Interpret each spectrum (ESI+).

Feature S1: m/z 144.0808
89.044 <4>, 91.055 <4> C7H7+ (C3H3N lost), 102.049 <4>, 103.054 <4> C8H7+ (C2H3N lost), 115.054 <22> C9H7+ (CH3N lost), 116.060 <4>, 117.062 <6>, 118.065 <5> C8H8N+ (C2H2 lost), 126.049 <3>, 127.053 <5>, 128.050 <12> C9H6N+ (CH4 lost), 129.056 <4>, 142.065 <8>, 144.080 <100> C10H10N+ (precursor)
Identity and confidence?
Composition C10H10N+; not identified further. Likely class: Indoles and derivatives. Elutes at 87 s.

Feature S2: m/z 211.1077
94.027 <7>, 103.053 <7> C8H7+, 117.057 <6>, 120.008 <12>, 120.081 <30> C8H10N+ (C2H5NO3 lost), 121.083 <6>, 122.023 <100> C6H4NO2+ (C4H11NO lost), 122.096 <38> C8H12N+ (C2H3NO3 lost), 123.026 <6>, 124.039 <6> C6H6NO2+ (C4H9NO lost), 130.063 <10>, 132.079 <11>, 139.122 <27> C8H15N2+ (C2O3 lost), 140.124 <8>, 148.076 <32> C9H10NO+ (CH5NO2 lost), 149.105 <23>, 150.090 <27>, 151.096 <7>, 152.033 <34>, 153.038 <7>, 158.058 <9>, 165.106 <8>, 167.117 <29> C9H15N2O+ (CO2 lost), 168.123 <6>, 175.086 <18> C10H11N2O+ (2 H2O lost), 194.080 <22>, 195.089 <6>, 211.108 <53> C10H15N2O3+ (precursor)
What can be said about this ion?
Composition C10H15N2O3+; not identified further. Elutes at 134 s.

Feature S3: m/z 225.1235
94.068 <5>, 108.044 <11> C6H6NO+, 120.082 <4>, 122.023 <88> C6H4NO2+, 123.026 <10>, 124.042 <5>, 130.066 <4>, 134.096 <27> C9H12N+ (C2H5NO3 lost), 136.112 <100> C9H14N+ (C2H3NO3 lost), 137.115 <13>, 140.035 <5> C6H6NO3+ (C5H11N lost), 144.081 <4> C10H10N+ (CH7NO3 lost), 145.084 <4>, 152.034 <23> C7H6NO3+ (C4H11N lost), 153.138 <33> C9H17N2+ (C2O3 lost), 161.106 <5> C10H13N2+ (CH2O2 + H2O lost), 162.091 <12> C10H12NO+ (CH5NO2 lost), 163.123 <5> C10H15N2+ (CH2O3 lost), 164.073 <4>, 164.109 <7>, 180.101 <11>, 181.133 <44> C10H17N2O+ (CO2 lost), 182.134 <5>, 189.100 <12>, 190.085 <6> C11H12NO2+ (H2O + NH3 lost), 208.097 <4> C11H14NO3+ (NH3 lost), 209.102 <6>, 225.123 <90> C11H17N2O3+ (precursor)
Which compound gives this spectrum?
Ion C11H17N2O3+, likely [M+H]+ of C11H16N2O3; structure open. Elutes at 177 s.
Candidates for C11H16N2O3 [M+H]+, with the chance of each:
NCCCCCn1c(C=O)ccc1C(=O)O (in silico) 12%
other 88%

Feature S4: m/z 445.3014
110.072 <7> C5H8N3+, 120.063 <7>, 129.100 <5>, 132.079 <5>, 157.103 <6>, 159.088 <6>, 173.127 <5>, 183.118 <8>, 185.166 <5>, 199.180 <60> C11H23N2O+, 199.209 <10>, 200.184 <9>, 201.123 <7> C9H17N2O3+, 213.158 <6>, 219.133 <100> C9H19N2O4+, 220.136 <14>, 221.139 <7>, 227.176 <57> C12H23N2O2+, 228.178 <17>, 240.137 <8>, 243.132 <5>, 326.243 <40> C17H32N3O3+, 327.247 <12>, 328.237 <7> C20H30N3O+, 332.216 <6> C15H30N3O5+, 427.287 <8>, 428.287 <5>, 445.300 <28> C21H41N4O6+ (precursor)
Which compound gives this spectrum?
Ion C21H41N4O6+, likely [M+H]+ of C21H40N4O6; structure open. Elutes at 198 s.
Candidates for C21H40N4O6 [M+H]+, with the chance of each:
CCC(C)C(NC(=O)C(N)CC(C)C)C(=O)NC(C(=O)NC(C(=O)O)C(C)O)C(C)C (in silico) 9%
CCC(C)C(N)C(=O)NC(CC(C)C)C(=O)NC(C(=O)NC(C(=O)O)C(C)O)C(C)C (in silico) 3%
CCC(C)C(N)C(=O)NC(C(=O)NC(C(=O)NC(C(=O)O)C(C)O)C(C)C)C(C)CC (in silico) 3%
other 85%

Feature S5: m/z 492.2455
114.090 <4>, 130.065 <3>, 132.081 <2>, 136.076 <3>, 144.081 <4> C10H10N+, 146.059 <4> C9H8NO+, 159.092 <10> C10H11N2+, 159.112 <50> C7H15N2O2+, 160.116 <4>, 170.059 <3>, 187.106 <21> C8H15N2O3+, 188.070 <58> C11H10NO2+, 189.074 <12>, 205.096 <16> C11H13N2O2+, 206.100 <4>, 225.103 <3>, 243.134 <2>, 244.132 <3>, 245.091 <4> C13H13N2O3+, 288.155 <35> C12H22N3O5+, 289.158 <5>, 306.144 <100> C15H20N3O4+, 307.147 <19>, 316.129 <3>, 456.223 <2>, 474.234 <11> C23H32N5O6+ (H2O lost), 475.243 <4>, 492.243 <17> C23H34N5O7+ (precursor)
Which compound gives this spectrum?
Ion C23H34N5O7+, likely [M+H]+ of C23H33N5O7; structure open. Elutes at 213 s.
Candidates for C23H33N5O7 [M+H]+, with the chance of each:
CC(C)C(NC(=O)C(N)CO)C(=O)NC(C(=O)NC(Cc1c[nH]c2ccccc12)C(=O)O)C(C)O (in silico) 18%
other 82%

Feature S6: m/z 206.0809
103.056 <4>, 115.053 <26>, 117.057 <11> C8H7N+•, 118.065 <62> C8H8N+ (C3H4O3 lost), 119.071 <6>, 130.065 <100> C9H8N+ indolylmethyl (quinolinium), 131.068 <14>, 132.081 <22> C9H10N+ (C2H2O3 lost), 133.089 <3>, 142.065 <29> C10H8N+ (CH2O2 + H2O lost), 143.073 <23> C10H9N+•, 144.081 <11> C10H10N+ (CH2O3 lost), 145.068 <3>, 146.060 <51> C9H8NO+ (C2H4O2 lost), 147.061 <4>, 160.075 <47> C10H10NO+ (CH2O2 lost), 161.080 <8>, 170.060 <29> C11H8NO+ (2 H2O lost), 171.061 <10>, 188.071 <48> C11H10NO2+ (H2O lost), 189.076 <8>, 206.081 <30> C11H12NO3+ (precursor)
Identity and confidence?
Neutral formula C11H11NO3 ([M+H]+); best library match Indolelactic acid, SMILES O=C(O)C(O)Cc1c[nH]c2ccccc12. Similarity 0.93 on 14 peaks. Elutes at 217 s.

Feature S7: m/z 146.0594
91.054 <34> C7H7+ (C2HNO lost), 91.071 <6>, 92.059 <7>, 117.058 <55> C8H7N+•, 118.065 <100> C8H8N+ (CO lost), 119.068 <26>, 121.966 <4>, 146.060 <42> C9H8NO+ (precursor)
Identity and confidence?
Composition C9H8NO+; not identified further. Elutes at 225 s.

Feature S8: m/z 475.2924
120.081 <16> C8H10N+, 219.150 <4>, 229.155 <100> C11H21N2O3+, 230.158 <13>, 247.144 <4> C14H19N2O2+, 376.222 <3>, 475.291 <4> C25H39N4O5+ (precursor)
Best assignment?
Composition C25H39N4O5+; not identified further. Elutes at 239 s.

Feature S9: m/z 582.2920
91.053 <8>, 130.065 <15> C9H8N+, 133.085 <8>, 136.075 <66> C8H10NO+, 137.078 <21>, 138.077 <7>, 144.078 <7>, 187.143 <10>, 188.070 <52> C11H10NO2+, 188.151 <7> C7H18N5O+, 189.076 <9>, 205.096 <31> C11H13N2O2+, 206.102 <7>, 225.101 <10> C14H13N2O+, 229.152 <19>, 249.158 <36>, 277.156 <21> C18H19N3+•, 288.135 <13>, 306.144 <100> C15H20N3O4+, 307.150 <22>, 316.126 <9>, 378.202 <43> C19H28N3O5+, 379.205 <12>, 482.299 <7> C28H40N3O4+ (C2N2O3 lost), 564.281 <29> C30H38N5O6+ (H2O lost), 565.278 <8>, 579.339 <14>, 582.293 <46> C30H40N5O7+ (precursor)
Identity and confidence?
Ion C30H40N5O7+, likely [M+H]+ of C30H39N5O7; structure open. Likely class: Polypeptides. Elutes at 240 s.
Candidates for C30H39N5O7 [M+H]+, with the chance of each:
CCC(C)C(NC(=O)C(N)Cc1ccc(O)cc1)C(=O)NC(C(=O)NC(Cc1c[nH]c2ccccc12)C(=O)O)C(C)O (in silico) 9%
CC(C)CC(NC(=O)C(N)Cc1ccc(O)cc1)C(=O)NC(C(=O)NC(Cc1c[nH]c2ccccc12)C(=O)O)C(C)O (in silico) 6%
other 85%

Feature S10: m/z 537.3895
123.116 <4> C9H15+, 129.103 <6>, 130.087 <8> C6H12NO2+, 147.112 <16> C6H15N2O2+, 157.098 <3> C7H13N2O2+, 159.116 <3> C12H15+, 173.130 <3>, 183.148 <4> C10H19N2O+, 187.109 <3>, 189.124 <3> C8H17N2O3+, 193.123 <3> C12H17O2+, 203.142 <4> C14H19O+, 211.149 <4>, 213.163 <5> C16H21+, 225.160 <3> C12H21N2O2+, 227.142 <4> C16H19O+, 237.159 <3> C13H21N2O2+, 243.170 <4> C12H23N2O3+, 265.189 <4>, 291.177 <4>, 295.201 <3> C16H27N2O3+, 319.240 <7>, 337.253 <6>, 355.256 <3>, 361.190 <4>, 483.360 <5> C30H47N2O3+ (3 H2O lost), 519.378 <6> C30H51N2O5+ (H2O lost), 537.390 <100> C30H53N2O6+ (precursor)
What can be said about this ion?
Composition C30H53N2O6+; not identified further. Likely class: Steroids and steroid derivatives. Elutes at 243 s.
Candidates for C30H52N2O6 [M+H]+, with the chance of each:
Lys-CA, CC(CCC(=O)NC(CCCCN)C(=O)O)C1CCC2C3C(O)CC4CC(O)CCC4(C)C3CC(O)C12C 20%
CC(CCC(=O)NCCCCC(N)C(=O)O)C1CCC2C3C(O)C(O)C4CC(O)CCC4(C)C3CCC12C (in silico) 5%
other 75%

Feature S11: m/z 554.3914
120.080 <4> C8H10N+, 144.079 <4>, 159.087 <2>, 169.144 <4>, 197.130 <2>, 199.180 <22> C11H23N2O+, 200.181 <6>, 221.139 <2>, 227.174 <24> C12H23N2O2+, 228.179 <5>, 229.154 <100> C11H21N2O3+, 230.159 <16>, 231.152 <2>, 326.243 <13> C17H32N3O3+, 327.245 <4>, 328.221 <12> C16H30N3O4+, 395.702 <2>, 423.297 <3>, 554.389 <17> C28H52N5O6+ (precursor)
What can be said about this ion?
Ion C28H52N5O6+, likely [M+H]+ of C28H51N5O6; structure open. Likely class: Polypeptides. Elutes at 245 s.

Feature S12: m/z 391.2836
105.068 <4>, 119.086 <3> C9H11+, 131.085 <4> C10H11+, 133.100 <5>, 135.115 <6>, 143.084 <4>, 145.101 <8> C11H13+, 147.116 <6> C11H15+, 157.101 <4> C12H13+, 159.117 <7> C12H15+, 161.130 <6>, 171.116 <3> C13H15+, 173.133 <5> C13H17+, 181.121 <3>, 185.132 <4> C14H17+, 199.147 <11> C15H19+, 213.164 <4> C16H21+, 225.163 <4>, 241.192 <3>, 319.241 <5> C24H31+ (H8O4 lost), 337.254 <16> C24H33O+ (3 H2O lost), 338.257 <5>, 355.263 <100> C24H35O2+ (2 H2O lost), 356.266 <18>, 357.267 <3>, 373.273 <36> C24H37O3+ (H2O lost), 374.276 <10>, 391.285 <6> C24H39O4+ (precursor)
Which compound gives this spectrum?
Neutral formula C24H40O5 ([M+H-H2O]+); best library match cholic acid, SMILES OC(=O)CCC(C)C1CCC2C3C(O)CC4CC(O)CCC4(C)C3CC(O)C12C. Could also be Muricholic acid (CC(CCC(=O)O)C1CCC2C3C(O)C(O)C4CC(O)CCC4(C)C3CCC12C). Belongs to Lipids and lipid-like molecules / Steroids and steroid derivatives. Elutes at 254 s.

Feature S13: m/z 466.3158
119.085 <8>, 131.085 <6>, 135.114 <8>, 145.100 <7>, 149.092 <6>, 158.082 <6>, 159.116 <6> C12H15+, 171.116 <6> C13H15+, 173.130 <6>, 175.117 <6>, 187.150 <9>, 189.127 <6> C13H17O+, 199.148 <13> C15H19+, 201.164 <7> C15H21+, 209.131 <12> C16H17+, 213.163 <10> C16H21+, 223.148 <6> C17H19+, 227.146 <6>, 229.155 <6>, 319.243 <14> C24H31+, 337.250 <23> C24H33O+, 338.255 <7>, 412.284 <100> C26H38NO3+ (3 H2O lost), 413.288 <35>, 430.294 <40> C26H40NO4+ (2 H2O lost), 431.296 <12>, 448.300 <9>, 466.313 <12> C26H44NO6+ (precursor)
Best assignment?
[M+H]+ of C26H43NO6. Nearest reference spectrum glycocholic acid, CC(CCC(=O)NCC(=O)O)C1CCC2C3C(O)CC4CC(O)CCC4(C)C3CC(O)C12C; the fit is partial, so an isomer is as likely. The isomer glycohyocholic acid (CC(CCC(=O)NCC(=O)O)C1CCC2C3C(O)C(O)C4CC(O)CCC4(C)C3CCC12C) fits about as well. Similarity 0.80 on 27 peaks. Elutes at 262 s.

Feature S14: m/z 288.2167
109.100 <1>, 127.111 <2> C8H15O+, 129.077 <2>, 144.101 <3> C7H14NO2+, 229.144 <15> C12H21O4+ (C3H9N lost), 230.147 <3>, 288.216 <100> C15H30NO4+ (precursor)
What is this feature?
Composition C15H30NO4+; not identified further. Elutes at 263 s.

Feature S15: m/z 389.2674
129.068 <10>, 133.100 <13> C10H13+, 143.085 <24> C11H11+, 145.100 <17> C11H13+, 147.117 <9> C11H15+, 157.100 <29>, 159.119 <17>, 161.132 <8> C12H17+, 169.100 <10> C13H13+, 171.117 <9> C13H15+, 185.132 <8> C14H17+, 187.148 <11> C14H19+, 197.130 <12>, 199.147 <13> C15H19+, 209.130 <11>, 211.146 <10>, 225.164 <12> C17H21+, 303.233 <9> C20H31O2+ (C4H6O2 lost), 317.223 <11>, 335.237 <10> C24H31O+ (3 H2O lost), 343.264 <10> C23H35O2+ (CH2O2 lost), 353.247 <100> C24H33O2+ (2 H2O lost), 354.251 <17>, 355.255 <11>, 371.259 <73> C24H35O3+ (H2O lost), 372.259 <14>, 373.270 <14>, 389.267 <17> C24H37O4+ (precursor)
Identity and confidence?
Composition C24H37O4+; not identified further. Likely class: Steroids and steroid derivatives. Elutes at 264 s.

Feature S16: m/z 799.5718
124.080 <3>, 133.085 <10>, 146.094 <2>, 168.106 <3>, 177.112 <9>, 199.124 <3>, 213.163 <3>, 221.137 <6>, 243.150 <2>, 265.162 <5>, 287.176 <2>, 319.240 <2>, 337.251 <3>, 355.263 <83> C24H35O2+, 356.266 <21>, 357.270 <3>, 373.273 <100> C24H37O3+, 374.277 <24>, 375.279 <4>, 391.284 <7> C24H39O4+, 392.287 <4>, 395.070 <2>
What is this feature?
Composition C48H79O9+; not identified further. This ion alone may not settle the call. Elutes at 281 s.

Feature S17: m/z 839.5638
133.087 <5>, 177.112 <6>, 337.248 <2>, 355.264 <10> C24H35O2+, 356.267 <6>, 357.268 <3>, 373.273 <5> C24H37O3+, 374.276 <4>, 427.328 <3>, 429.263 <7> C26H37O5+, 430.265 <2>, 431.277 <100>, 432.280 <23>, 433.281 <5>, 447.247 <2>, 449.285 <19>, 450.289 <4>, 632.412 <7>, 632.917 <5>, 633.421 <4>, 839.565 <13> C48H80NaO10+ (precursor)
Which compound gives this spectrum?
Composition C48H80NaO10+; not identified further. Likely class: Steroids and steroid derivatives. Elutes at 281 s.

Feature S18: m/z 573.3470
102.067 <40>, 117.091 <6> C6H13O2+, 124.080 <35>, 133.086 <88> C6H13O3+, 134.090 <7>, 144.076 <6>, 146.094 <47>, 155.099 <33>, 166.090 <5>, 168.107 <26>, 175.097 <12> C8H15O4+, 177.112 <100> C8H17O4+, 178.115 <6>, 190.120 <15>, 199.125 <35>, 210.114 <6>, 212.132 <9>, 219.122 <5> C10H19O5+, 221.138 <51> C10H21O5+, 222.142 <5>, 232.129 <5>, 243.151 <20>, 265.164 <24> C12H25O6+, 309.190 <8> C14H29O7+, 327.201 <5> C14H31O8+, 353.215 <6> C16H33O8+, 371.228 <6> C16H35O9+, 415.253 <6> C18H39O10+
Identity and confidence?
Composition C26H53O13+; not identified further. This ion alone may not settle the call. Elutes at 290 s.

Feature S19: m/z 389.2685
143.084 <16> C11H11+, 145.102 <9> C11H13+, 157.101 <15> C12H13+, 159.116 <7> C12H15+, 169.100 <8>, 171.117 <7> C13H15+, 183.115 <8>, 185.132 <8> C14H17+, 197.133 <7> C15H17+, 199.148 <10> C15H19+, 209.132 <12> C16H17+, 227.142 <8> C16H19O+, 235.148 <9>, 245.152 <15>, 253.158 <7>, 271.168 <13> C18H23O2+, 297.183 <6>, 311.199 <7> C21H27O2+ (C3H10O2 lost), 317.225 <8> C24H29+ (H8O4 lost), 335.237 <38> C24H31O+ (3 H2O lost), 336.239 <10>, 353.247 <100> C24H33O2+ (2 H2O lost), 354.250 <23>, 355.262 <25>, 371.257 <44> C24H35O3+ (H2O lost), 372.262 <9>, 373.271 <8>, 389.268 <32> C24H37O4+ (precursor)
What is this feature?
Composition C24H37O4+; not identified further. Likely class: Steroids and steroid derivatives. Elutes at 295 s.

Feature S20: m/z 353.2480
119.084 <10>, 131.087 <8>, 143.084 <21> C11H11+, 145.100 <38> C11H13+, 146.101 <7>, 147.116 <7> C11H15+, 157.101 <22> C12H13+, 159.116 <18> C12H15+, 169.099 <14>, 170.110 <7> C13H14+•, 171.118 <11>, 183.114 <24>, 185.131 <17>, 195.114 <8>, 196.126 <13>, 209.131 <12>, 223.147 <7> C17H19+, 225.165 <13> C17H21+, 227.142 <13> C16H19O+, 235.147 <16> C18H19+, 245.154 <28> C16H21O2+, 253.160 <18> C18H21O+, 271.168 <56> C18H23O2+ (C6H10 lost), 272.172 <13>, 297.184 <22> C20H25O2+ (C4H8 lost), 317.227 <18> C24H29+ (2 H2O lost), 335.238 <31> C24H31O+ (H2O lost), 353.247 <100> C24H33O2+ (precursor)
What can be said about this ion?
Composition C24H33O2+; not identified further. May be an in-source fragment. Elutes at 296 s.

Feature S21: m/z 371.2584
107.084 <10>, 121.100 <11>, 135.119 <8>, 143.084 <13> C11H11+, 145.102 <12>, 147.114 <14>, 155.085 <14> C12H11+, 157.099 <15>, 159.117 <9> C12H15+, 169.102 <7> C13H13+, 171.117 <8> C13H15+, 185.133 <13> C14H17+, 197.133 <10> C15H17+, 199.147 <15> C15H19+, 209.133 <7> C16H17+, 211.147 <13> C16H19+, 227.141 <10>, 239.179 <10> C18H23+, 263.178 <8>, 293.227 <8>, 299.202 <9>, 335.237 <46> C24H31O+ (2 H2O lost), 336.241 <12>, 337.250 <9>, 353.248 <100> C24H33O2+ (H2O lost), 354.248 <19>, 355.262 <29>, 371.258 <76> C24H35O3+ (precursor)
Annotation?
Level 3: related to the [M+H-H2O]+ ion of a known compound, CC(CCC(=O)O)C1CCC2C3CC(=O)C4CC(O)CCC4(C)C3CCC12C, with -H2 (-2.0157 Da). (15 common, 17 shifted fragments) Ion formula C24H35O3+. The formula is firmer than the structure. Co-elutes with S19, which gives this ion as a fragment: possibly formed in the source. Elutes at 296 s.

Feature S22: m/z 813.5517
193.122 <5> C12H17O2+, 209.115 <4>, 225.160 <3>, 227.140 <4>, 231.179 <3>, 243.139 <6>, 245.153 <11> C16H21O2+, 271.168 <15> C18H23O2+, 285.185 <4>, 297.185 <5> C20H25O2+, 307.245 <10>, 317.225 <7> C24H29+, 335.236 <25> C24H31O+, 336.241 <7>, 353.247 <100> C24H33O2+, 354.250 <21>, 355.261 <13> C24H35O2+, 371.258 <38> C24H35O3+, 372.262 <9>, 373.271 <8>, 389.268 <50> C24H37O4+, 390.271 <20>, 391.275 <5>, 407.279 <69> C24H39O5+, 408.281 <14>, 409.221 <4>, 795.542 <4>, 813.548 <13> C48H77O10+ (precursor)
What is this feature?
Composition C48H77O10+; not identified further. Elutes at 296 s.

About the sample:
Organism: Homo sapiens
Acquired on: maXis
Study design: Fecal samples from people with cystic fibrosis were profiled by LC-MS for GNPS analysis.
This injection: material: feces; clinical group: cystic fibrosis
Title: CF Fecal study
Keywords: cystic fibrosis, fecal
